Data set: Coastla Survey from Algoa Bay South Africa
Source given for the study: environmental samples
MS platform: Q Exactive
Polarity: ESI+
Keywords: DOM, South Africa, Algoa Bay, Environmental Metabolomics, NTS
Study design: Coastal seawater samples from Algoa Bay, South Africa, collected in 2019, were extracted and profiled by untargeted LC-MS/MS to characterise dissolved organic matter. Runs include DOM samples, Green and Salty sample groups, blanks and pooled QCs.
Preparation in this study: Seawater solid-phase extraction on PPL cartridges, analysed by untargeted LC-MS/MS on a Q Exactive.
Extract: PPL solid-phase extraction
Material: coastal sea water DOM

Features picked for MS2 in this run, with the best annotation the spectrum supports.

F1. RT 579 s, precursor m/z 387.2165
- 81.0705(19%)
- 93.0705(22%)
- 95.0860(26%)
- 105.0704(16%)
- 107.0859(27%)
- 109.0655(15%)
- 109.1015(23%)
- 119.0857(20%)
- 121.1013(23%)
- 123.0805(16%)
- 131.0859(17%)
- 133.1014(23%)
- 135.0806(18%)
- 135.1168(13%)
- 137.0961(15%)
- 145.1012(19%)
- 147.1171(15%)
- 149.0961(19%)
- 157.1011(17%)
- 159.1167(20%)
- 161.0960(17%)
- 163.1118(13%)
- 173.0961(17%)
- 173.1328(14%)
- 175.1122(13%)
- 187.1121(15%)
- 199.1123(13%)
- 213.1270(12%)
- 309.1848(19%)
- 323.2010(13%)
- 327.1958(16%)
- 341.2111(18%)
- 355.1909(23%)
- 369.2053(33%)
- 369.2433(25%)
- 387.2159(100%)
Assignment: Ion formula C23H31O5+; adduct and structure open.
Assigned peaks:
- 387.2159 precursor
- 369.2053 C23H29O4+ (loss of H2O)
- 355.1909 C22H27O4+ (loss of CH4O)
- 341.2111 C22H29O3+ (loss of CH2O2)
- 327.1958 C21H27O3+ (loss of C2H4O2)
- 323.2010 C22H27O2+ (loss of CH2O2 + H2O)
- 309.1848 C21H25O2+ (loss of C2H6O3)
- 213.1270 C15H17O+
- 199.1123 C14H15O+
- 187.1121 C13H15O+
- 175.1122 C12H15O+
- 173.1328 C13H17+
- 163.1118 C11H15O+
- 147.1171 C11H15+
- 137.0961 C9H13O+
- 135.1168 C10H15+
- 131.0859 C10H11+
- 119.0857 C9H11+
- 109.1015 C8H13+
- 109.0655 C7H9O+
- 107.0859 C8H11+
- 105.0704 C8H9+
- 95.0860 C7H11+
- 93.0705 C7H9+
- 81.0705 C6H9+

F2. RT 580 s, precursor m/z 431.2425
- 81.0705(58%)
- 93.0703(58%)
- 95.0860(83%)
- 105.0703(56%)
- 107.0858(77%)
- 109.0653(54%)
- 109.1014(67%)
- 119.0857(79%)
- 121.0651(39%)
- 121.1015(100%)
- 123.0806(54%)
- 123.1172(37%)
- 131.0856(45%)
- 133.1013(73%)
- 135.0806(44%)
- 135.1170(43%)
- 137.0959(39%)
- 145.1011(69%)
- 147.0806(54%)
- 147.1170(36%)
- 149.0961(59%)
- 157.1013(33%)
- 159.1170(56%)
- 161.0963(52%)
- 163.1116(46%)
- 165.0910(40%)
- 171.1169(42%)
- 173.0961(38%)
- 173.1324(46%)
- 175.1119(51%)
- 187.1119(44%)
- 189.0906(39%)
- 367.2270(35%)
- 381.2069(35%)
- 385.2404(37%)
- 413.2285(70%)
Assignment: Level 3: related to the [M+H]+ ion of Bufarenogin, CC12CCC(O)CC1CCC1C2C(=O)C(O)C2(C)C(c3ccc(=O)oc3)CCC12O, with +CH2 (+14.0157 Da). Ion C25H35O6+, neutral C25H34O6. The scaffold is a hypothesis.
Assigned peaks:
- 189.0906 C12H13O2+
- 187.1119 C13H15O+
- 175.1119 C12H15O+
- 173.1324 C13H17+
- 171.1169 C13H15+
- 163.1116 C11H15O+
- 147.1170 C11H15+
- 147.0806 C10H11O+
- 135.1170 C10H15+
- 131.0856 C10H11+
- 123.1172 C9H15+
- 121.0651 C8H9O+
- 119.0857 C9H11+
- 109.1014 C8H13+
- 109.0653 C7H9O+
- 107.0858 C8H11+
- 105.0703 C8H9+
- 95.0860 C7H11+
- 93.0703 C7H9+
- 81.0705 C6H9+

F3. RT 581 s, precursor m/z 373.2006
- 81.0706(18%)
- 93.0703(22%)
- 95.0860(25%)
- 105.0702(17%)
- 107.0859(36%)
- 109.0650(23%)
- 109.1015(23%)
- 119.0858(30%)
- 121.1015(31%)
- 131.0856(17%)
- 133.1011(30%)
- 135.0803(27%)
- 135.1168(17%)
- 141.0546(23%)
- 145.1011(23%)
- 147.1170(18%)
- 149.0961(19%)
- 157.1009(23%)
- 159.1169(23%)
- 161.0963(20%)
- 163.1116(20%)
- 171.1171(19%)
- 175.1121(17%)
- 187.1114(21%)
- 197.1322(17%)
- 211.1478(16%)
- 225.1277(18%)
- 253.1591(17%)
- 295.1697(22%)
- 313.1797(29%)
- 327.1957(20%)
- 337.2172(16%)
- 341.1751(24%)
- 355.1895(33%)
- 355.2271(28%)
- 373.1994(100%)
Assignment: Ion formula C22H29O5+; adduct and structure open.
Assigned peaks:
- 373.1994 precursor
- 341.1751 C21H25O4+ (loss of CH4O)
- 327.1957 C21H27O3+ (loss of CH2O2)
- 313.1797 C20H25O3+ (loss of C2H4O2)
- 295.1697 C20H23O2+ (loss of C2H6O3)
- 253.1591 C18H21O+
- 225.1277 C16H17O+
- 211.1478 C16H19+
- 197.1322 C15H17+
- 187.1114 C13H15O+
- 175.1121 C12H15O+
- 171.1171 C13H15+
- 163.1116 C11H15O+
- 147.1170 C11H15+
- 141.0546 C7H9O3+
- 135.1168 C10H15+
- 131.0856 C10H11+
- 119.0858 C9H11+
- 109.1015 C8H13+
- 109.0650 C7H9O+
- 107.0859 C8H11+
- 105.0702 C8H9+
- 95.0860 C7H11+
- 93.0703 C7H9+
- 81.0706 C6H9+

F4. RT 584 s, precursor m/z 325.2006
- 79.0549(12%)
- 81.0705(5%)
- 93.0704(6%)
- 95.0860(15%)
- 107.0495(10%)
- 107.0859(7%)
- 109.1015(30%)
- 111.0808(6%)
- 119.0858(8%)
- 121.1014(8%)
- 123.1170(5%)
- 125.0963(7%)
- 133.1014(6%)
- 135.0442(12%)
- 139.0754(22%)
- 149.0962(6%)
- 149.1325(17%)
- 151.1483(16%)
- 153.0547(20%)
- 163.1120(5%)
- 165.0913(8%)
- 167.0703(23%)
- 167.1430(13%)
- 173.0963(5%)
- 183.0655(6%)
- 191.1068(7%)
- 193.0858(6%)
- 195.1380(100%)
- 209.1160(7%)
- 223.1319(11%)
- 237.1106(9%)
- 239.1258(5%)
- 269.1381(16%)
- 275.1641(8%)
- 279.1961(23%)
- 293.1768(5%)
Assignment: Ion formula C18H29O5+; adduct and structure open.
Assigned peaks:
- 279.1961 C17H27O3+ (loss of CH2O2)
- 275.1641 C17H23O3+ (loss of CH6O2)
- 269.1381 C14H21O5+ (loss of C4H8)
- 195.1380 C12H19O2+
- 193.0858 C11H13O3+
- 191.1068 C12H15O2+
- 183.0655 C9H11O4+
- 167.1430 C11H19O+
- 167.0703 C9H11O3+
- 165.0913 C10H13O2+
- 163.1120 C11H15O+
- 153.0547 C8H9O3+
- 151.1483 C11H19+
- 149.1325 C11H17+
- 139.0754 C8H11O2+
- 135.0442 C8H7O2+
- 125.0963 C8H13O+
- 123.1170 C9H15+
- 119.0858 C9H11+
- 111.0808 C7H11O+
- 109.1015 C8H13+
- 107.0859 C8H11+
- 107.0495 C7H7O+
- 95.0860 C7H11+
- 93.0704 C7H9+
- 81.0705 C6H9+
- 79.0549 C6H7+

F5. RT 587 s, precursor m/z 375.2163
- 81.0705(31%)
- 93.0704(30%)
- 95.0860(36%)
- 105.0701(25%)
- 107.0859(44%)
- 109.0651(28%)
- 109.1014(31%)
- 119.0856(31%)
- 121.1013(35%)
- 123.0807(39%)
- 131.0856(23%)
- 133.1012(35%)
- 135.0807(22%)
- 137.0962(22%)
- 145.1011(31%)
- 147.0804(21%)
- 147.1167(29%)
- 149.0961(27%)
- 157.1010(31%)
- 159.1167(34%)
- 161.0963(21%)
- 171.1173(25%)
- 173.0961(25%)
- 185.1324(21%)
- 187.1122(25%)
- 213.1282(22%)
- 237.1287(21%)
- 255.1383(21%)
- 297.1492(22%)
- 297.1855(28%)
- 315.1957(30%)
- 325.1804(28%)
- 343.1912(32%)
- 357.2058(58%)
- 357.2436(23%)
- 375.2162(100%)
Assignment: Ion formula C22H31O5+; adduct and structure open.
Assigned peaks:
- 375.2162 precursor
- 357.2058 C22H29O4+ (loss of H2O)
- 343.1912 C21H27O4+ (loss of CH4O)
- 325.1804 C21H25O3+ (loss of CH6O2)
- 315.1957 C20H27O3+ (loss of C2H4O2)
- 297.1855 C20H25O2+ (loss of C2H6O3)
- 297.1492 C19H21O3+ (loss of C3H10O2)
- 255.1383 C17H19O2+
- 213.1282 C15H17O+
- 187.1122 C13H15O+
- 185.1324 C14H17+
- 171.1173 C13H15+
- 147.1167 C11H15+
- 147.0804 C10H11O+
- 137.0962 C9H13O+
- 131.0856 C10H11+
- 119.0856 C9H11+
- 109.1014 C8H13+
- 109.0651 C7H9O+
- 107.0859 C8H11+
- 105.0701 C8H9+
- 95.0860 C7H11+
- 93.0704 C7H9+
- 81.0705 C6H9+

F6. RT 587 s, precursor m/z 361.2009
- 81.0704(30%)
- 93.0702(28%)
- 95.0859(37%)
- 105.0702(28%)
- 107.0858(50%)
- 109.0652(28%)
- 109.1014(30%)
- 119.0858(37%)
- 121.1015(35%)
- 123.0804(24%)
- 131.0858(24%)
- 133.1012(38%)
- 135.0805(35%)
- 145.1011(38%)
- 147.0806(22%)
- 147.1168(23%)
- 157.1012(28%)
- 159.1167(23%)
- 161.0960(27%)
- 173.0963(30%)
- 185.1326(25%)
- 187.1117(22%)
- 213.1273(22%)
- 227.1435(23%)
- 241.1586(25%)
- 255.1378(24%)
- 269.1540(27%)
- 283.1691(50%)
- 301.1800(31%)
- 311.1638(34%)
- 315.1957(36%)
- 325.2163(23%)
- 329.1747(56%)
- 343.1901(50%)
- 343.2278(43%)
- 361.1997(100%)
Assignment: Ion formula C21H29O5+; adduct and structure open.
Assigned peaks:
- 361.1997 precursor
- 343.1901 C21H27O4+ (loss of H2O)
- 329.1747 C20H25O4+ (loss of CH4O)
- 315.1957 C20H27O3+ (loss of CH2O2)
- 311.1638 C20H23O3+ (loss of CH6O2)
- 301.1800 C19H25O3+ (loss of C2H4O2)
- 283.1691 C19H23O2+ (loss of C2H6O3)
- 269.1540 C18H21O2+ (loss of C3H8O3)
- 255.1378 C17H19O2+
- 241.1586 C17H21O+
- 227.1435 C16H19O+
- 213.1273 C15H17O+
- 187.1117 C13H15O+
- 185.1326 C14H17+
- 147.1168 C11H15+
- 147.0806 C10H11O+
- 131.0858 C10H11+
- 119.0858 C9H11+
- 109.1014 C8H13+
- 109.0652 C7H9O+
- 107.0858 C8H11+
- 105.0702 C8H9+
- 95.0859 C7H11+
- 93.0702 C7H9+
- 81.0704 C6H9+

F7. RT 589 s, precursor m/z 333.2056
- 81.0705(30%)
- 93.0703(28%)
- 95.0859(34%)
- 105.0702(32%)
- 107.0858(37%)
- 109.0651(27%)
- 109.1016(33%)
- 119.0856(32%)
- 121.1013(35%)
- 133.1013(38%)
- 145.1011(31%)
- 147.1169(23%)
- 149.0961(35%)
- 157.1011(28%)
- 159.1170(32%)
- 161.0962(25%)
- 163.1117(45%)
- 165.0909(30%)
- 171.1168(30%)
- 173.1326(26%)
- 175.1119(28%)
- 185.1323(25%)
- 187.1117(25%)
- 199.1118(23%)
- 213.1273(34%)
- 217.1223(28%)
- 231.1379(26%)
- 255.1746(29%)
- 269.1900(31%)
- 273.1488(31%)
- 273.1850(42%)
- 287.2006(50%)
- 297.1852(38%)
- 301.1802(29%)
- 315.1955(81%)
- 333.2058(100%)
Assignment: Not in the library, but it fragments like 3,8,12,16-tetramethyl-7,18-dioxatricyclo[13.3.0.06,8]octadeca-2,11,15-trien-17-one (CC1=CCCC2(C)OC2CCC(C)=CC2OC(=O)C(C)=C2CC1) offset by +15.9949 = +O. Likely C20H28O4, observed as [M+H]+. Treat the relationship as a lead only.
Assigned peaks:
- 333.2058 precursor
- 315.1955 C20H27O3+ (loss of H2O)
- 297.1852 C20H25O2+ (loss of 2 H2O)
- 287.2006 C19H27O2+ (loss of CH2O2)
- 273.1850 C18H25O2+ (loss of C2H4O2)
- 269.1900 C19H25O+ (loss of CH2O2 + H2O)
- 217.1223 C14H17O2+
- 213.1273 C15H17O+
- 199.1118 C14H15O+
- 187.1117 C13H15O+
- 185.1323 C14H17+
- 175.1119 C12H15O+
- 173.1326 C13H17+
- 171.1168 C13H15+
- 165.0909 C10H13O2+
- 163.1117 C11H15O+
- 147.1169 C11H15+
- 119.0856 C9H11+
- 109.1016 C8H13+
- 109.0651 C7H9O+
- 107.0858 C8H11+
- 105.0702 C8H9+
- 95.0859 C7H11+
- 93.0703 C7H9+
- 81.0705 C6H9+

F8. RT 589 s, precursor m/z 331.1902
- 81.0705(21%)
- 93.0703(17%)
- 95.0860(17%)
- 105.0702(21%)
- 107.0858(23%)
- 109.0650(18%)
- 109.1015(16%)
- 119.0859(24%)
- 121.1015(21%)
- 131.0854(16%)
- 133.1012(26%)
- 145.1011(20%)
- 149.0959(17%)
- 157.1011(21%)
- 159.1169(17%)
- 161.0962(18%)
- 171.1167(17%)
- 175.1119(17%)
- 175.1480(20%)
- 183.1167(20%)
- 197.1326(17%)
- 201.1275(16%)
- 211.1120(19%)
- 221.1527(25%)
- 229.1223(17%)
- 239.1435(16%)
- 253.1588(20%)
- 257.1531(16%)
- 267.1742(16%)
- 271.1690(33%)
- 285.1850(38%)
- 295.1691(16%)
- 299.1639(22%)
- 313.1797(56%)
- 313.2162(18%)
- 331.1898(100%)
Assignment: Ion formula C20H27O4+; adduct and structure open.
Assigned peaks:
- 331.1898 precursor
- 313.1797 C20H25O3+ (loss of H2O)
- 299.1639 C19H23O3+ (loss of CH4O)
- 295.1691 C20H23O2+ (loss of 2 H2O)
- 285.1850 C19H25O2+ (loss of CH2O2)
- 271.1690 C18H23O2+ (loss of C2H4O2)
- 267.1742 C19H23O+ (loss of CH2O2 + H2O)
- 257.1531 C17H21O2+ (loss of C3H6O2)
- 253.1588 C18H21O+ (loss of C2H6O3)
- 239.1435 C17H19O+ (loss of C3H8O3)
- 229.1223 C15H17O2+
- 211.1120 C15H15O+
- 201.1275 C14H17O+
- 197.1326 C15H17+
- 183.1167 C14H15+
- 175.1480 C13H19+
- 175.1119 C12H15O+
- 171.1167 C13H15+
- 131.0854 C10H11+
- 119.0859 C9H11+
- 109.1015 C8H13+
- 109.0650 C7H9O+
- 107.0858 C8H11+
- 105.0702 C8H9+
- 95.0860 C7H11+
- 93.0703 C7H9+
- 81.0705 C6H9+

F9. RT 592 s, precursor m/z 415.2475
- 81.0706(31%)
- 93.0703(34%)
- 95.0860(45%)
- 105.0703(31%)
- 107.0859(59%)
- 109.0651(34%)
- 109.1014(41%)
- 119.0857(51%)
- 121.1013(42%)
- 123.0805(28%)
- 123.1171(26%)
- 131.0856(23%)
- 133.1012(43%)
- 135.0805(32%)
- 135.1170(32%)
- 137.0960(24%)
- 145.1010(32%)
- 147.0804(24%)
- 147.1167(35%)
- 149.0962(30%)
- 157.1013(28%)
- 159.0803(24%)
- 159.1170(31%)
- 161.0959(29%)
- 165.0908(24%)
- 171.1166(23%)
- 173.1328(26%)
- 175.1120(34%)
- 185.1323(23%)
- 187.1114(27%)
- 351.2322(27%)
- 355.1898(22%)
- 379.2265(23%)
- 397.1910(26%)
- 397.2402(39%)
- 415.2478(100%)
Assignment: Ion C25H35O5+, likely [M+H]+ of C25H34O5; structure open.
Assigned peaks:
- 415.2478 precursor
- 379.2265 C25H31O3+ (loss of 2 H2O)
- 355.1898 C22H27O4+ (loss of C3H8O)
- 351.2322 C24H31O2+ (loss of CH2O2 + H2O)
- 187.1114 C13H15O+
- 185.1323 C14H17+
- 175.1120 C12H15O+
- 173.1328 C13H17+
- 171.1166 C13H15+
- 165.0908 C10H13O2+
- 159.0803 C11H11O+
- 147.1167 C11H15+
- 147.0804 C10H11O+
- 137.0960 C9H13O+
- 135.1170 C10H15+
- 131.0856 C10H11+
- 123.1171 C9H15+
- 119.0857 C9H11+
- 109.1014 C8H13+
- 109.0651 C7H9O+
- 107.0859 C8H11+
- 105.0703 C8H9+
- 95.0860 C7H11+
- 93.0703 C7H9+
- 81.0706 C6H9+

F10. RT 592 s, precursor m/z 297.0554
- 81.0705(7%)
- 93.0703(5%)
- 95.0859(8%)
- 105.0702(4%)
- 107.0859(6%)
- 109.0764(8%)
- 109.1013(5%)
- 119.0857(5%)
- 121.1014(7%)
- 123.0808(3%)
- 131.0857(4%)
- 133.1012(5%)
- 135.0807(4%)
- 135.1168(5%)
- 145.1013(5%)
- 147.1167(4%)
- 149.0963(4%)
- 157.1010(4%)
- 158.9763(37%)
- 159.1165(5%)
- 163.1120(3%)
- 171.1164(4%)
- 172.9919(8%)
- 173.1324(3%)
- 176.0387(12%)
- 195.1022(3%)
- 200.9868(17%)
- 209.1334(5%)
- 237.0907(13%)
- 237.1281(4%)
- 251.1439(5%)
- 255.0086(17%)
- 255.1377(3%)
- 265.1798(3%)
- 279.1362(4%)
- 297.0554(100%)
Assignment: [M+H]+ of C14H14Cl2N2O: imazalil, C=CCOC(Cn1ccnc1)c1ccc(Cl)cc1Cl, or an isomer much like it.
Assigned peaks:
- 297.0554 precursor
- 255.0086 C11H9Cl2N2O+ (loss of C3H6)
- 200.9868 C9H7Cl2O+ (loss of C5H8N2)
- 176.0387 C11H9Cl+•
- 172.9919 C8H7Cl2+
- 171.1164 C13H15+
- 163.1120 C11H15O+
- 158.9763 C7H5Cl2+
- 147.1167 C11H15+
- 135.1168 C10H15+
- 131.0857 C10H11+
- 119.0857 C9H11+
- 109.1013 C8H13+
- 109.0764 C6H9N2+
- 107.0859 C8H11+
- 105.0702 C8H9+
- 95.0859 C7H11+
- 93.0703 C7H9+
- 81.0705 C6H9+
Chance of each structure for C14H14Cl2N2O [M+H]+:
- imazalil, C=CCOC(Cn1ccnc1)c1ccc(Cl)cc1Cl, p=0.46
- not listed, p=0.54

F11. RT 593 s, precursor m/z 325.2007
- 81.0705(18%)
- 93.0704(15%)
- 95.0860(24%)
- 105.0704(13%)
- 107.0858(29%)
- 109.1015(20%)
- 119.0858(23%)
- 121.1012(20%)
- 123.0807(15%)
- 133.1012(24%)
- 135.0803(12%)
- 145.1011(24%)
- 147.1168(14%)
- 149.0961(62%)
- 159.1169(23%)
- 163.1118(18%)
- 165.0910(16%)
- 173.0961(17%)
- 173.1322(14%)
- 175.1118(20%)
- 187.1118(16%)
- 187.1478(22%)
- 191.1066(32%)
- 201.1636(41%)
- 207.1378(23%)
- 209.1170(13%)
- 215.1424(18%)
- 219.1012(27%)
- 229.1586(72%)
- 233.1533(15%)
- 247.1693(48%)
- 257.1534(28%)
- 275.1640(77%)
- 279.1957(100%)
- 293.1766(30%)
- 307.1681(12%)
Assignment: Ion formula C18H29O5+; adduct and structure open.
Assigned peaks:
- 279.1957 C17H27O3+ (loss of CH2O2)
- 275.1640 C17H23O3+ (loss of CH6O2)
- 257.1534 C17H21O2+ (loss of CH8O3)
- 247.1693 C16H23O2+ (loss of C2H6O3)
- 233.1533 C15H21O2+ (loss of C3H8O3)
- 229.1586 C16H21O+ (loss of C2H8O4)
- 215.1424 C15H19O+
- 209.1170 C12H17O3+
- 207.1378 C13H19O2+
- 201.1636 C15H21+
- 191.1066 C12H15O2+
- 187.1478 C14H19+
- 175.1118 C12H15O+
- 173.1322 C13H17+
- 165.0910 C10H13O2+
- 163.1118 C11H15O+
- 147.1168 C11H15+
- 119.0858 C9H11+
- 109.1015 C8H13+
- 107.0858 C8H11+
- 105.0704 C8H9+
- 95.0860 C7H11+
- 93.0704 C7H9+
- 81.0705 C6H9+

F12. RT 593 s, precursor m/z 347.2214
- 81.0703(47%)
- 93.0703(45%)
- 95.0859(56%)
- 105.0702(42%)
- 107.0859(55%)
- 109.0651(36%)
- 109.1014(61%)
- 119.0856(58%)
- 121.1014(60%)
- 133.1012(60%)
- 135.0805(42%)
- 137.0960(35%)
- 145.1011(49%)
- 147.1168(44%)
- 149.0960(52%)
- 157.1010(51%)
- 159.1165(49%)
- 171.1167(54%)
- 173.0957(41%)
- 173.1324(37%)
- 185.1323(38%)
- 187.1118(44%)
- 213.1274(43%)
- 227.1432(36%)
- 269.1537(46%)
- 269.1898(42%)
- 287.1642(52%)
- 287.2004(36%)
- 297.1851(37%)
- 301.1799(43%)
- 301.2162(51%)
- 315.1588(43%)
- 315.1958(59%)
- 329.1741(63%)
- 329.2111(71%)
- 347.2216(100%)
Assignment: Ion formula C21H31O4+; adduct and structure open.
Assigned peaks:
- 347.2216 precursor
- 329.2111 C21H29O3+ (loss of H2O)
- 315.1958 C20H27O3+ (loss of CH4O)
- 301.2162 C20H29O2+ (loss of CH2O2)
- 301.1799 C19H25O3+ (loss of C2H6O)
- 297.1851 C20H25O2+ (loss of CH6O2)
- 287.2004 C19H27O2+ (loss of C2H4O2)
- 287.1642 C18H23O3+ (loss of C3H8O)
- 269.1898 C19H25O+ (loss of C2H6O3)
- 269.1537 C18H21O2+ (loss of C3H10O2)
- 227.1432 C16H19O+
- 213.1274 C15H17O+
- 187.1118 C13H15O+
- 185.1323 C14H17+
- 173.1324 C13H17+
- 171.1167 C13H15+
- 147.1168 C11H15+
- 137.0960 C9H13O+
- 119.0856 C9H11+
- 109.1014 C8H13+
- 109.0651 C7H9O+
- 107.0859 C8H11+
- 105.0702 C8H9+
- 95.0859 C7H11+
- 93.0703 C7H9+
- 81.0703 C6H9+
